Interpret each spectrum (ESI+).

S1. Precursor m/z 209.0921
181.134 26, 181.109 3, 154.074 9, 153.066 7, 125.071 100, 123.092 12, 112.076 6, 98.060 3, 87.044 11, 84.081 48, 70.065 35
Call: Tentative composition C10H13N2O3+. Estimated probability 0.70. Collision energy 30.
Assigned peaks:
70.065 C4H8N+
84.081 C5H10N+
87.044 C4H7O2+
112.076 C6H10NO+ loss of C4H3NO2
123.092 C7H11N2+ loss of C3H2O3
125.071 C6H9N2O+ loss of C4H4O2
153.066 C7H9N2O2+ loss of C3H4O

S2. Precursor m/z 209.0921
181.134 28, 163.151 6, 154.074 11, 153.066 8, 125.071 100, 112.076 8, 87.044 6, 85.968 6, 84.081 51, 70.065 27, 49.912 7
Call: Tentative composition C10H13N2O3+. Estimated probability 0.78. Collision energy 30.
Assigned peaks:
70.065 C4H8N+
84.081 C5H10N+
87.044 C4H7O2+
112.076 C6H10NO+ loss of C4H3NO2
125.071 C6H9N2O+ loss of C4H4O2
153.066 C7H9N2O2+ loss of C3H4O
154.074 C7H10N2O2+•

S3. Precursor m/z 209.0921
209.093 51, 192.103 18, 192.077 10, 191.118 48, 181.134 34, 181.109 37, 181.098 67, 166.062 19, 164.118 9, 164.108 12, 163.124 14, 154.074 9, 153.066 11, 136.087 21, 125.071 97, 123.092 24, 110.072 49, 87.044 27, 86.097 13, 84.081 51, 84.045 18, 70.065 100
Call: Composition C10H13N2O3+; not identified further. Estimated probability 0.94. Collision energy 30.
Assigned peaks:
70.065 C4H8N+
84.045 C4H6NO+
84.081 C5H10N+
87.044 C4H7O2+
123.092 C7H11N2+ loss of C3H2O3
125.071 C6H9N2O+ loss of C4H4O2
153.066 C7H9N2O2+ loss of C3H4O
181.098 C9H13N2O2+ loss of CO
209.093 precursor

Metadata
Source: Bacteroides uniformis
MS platform: Thermo Orbitrap Exploris 480
This injection: material: culture supernatant; strain: strain C4; medium: tryptic soy broth; chromatography: Reversed phase; CORTECS UPLC T3 (50 x 2.1mm, 1.6um); condition: Control
Project: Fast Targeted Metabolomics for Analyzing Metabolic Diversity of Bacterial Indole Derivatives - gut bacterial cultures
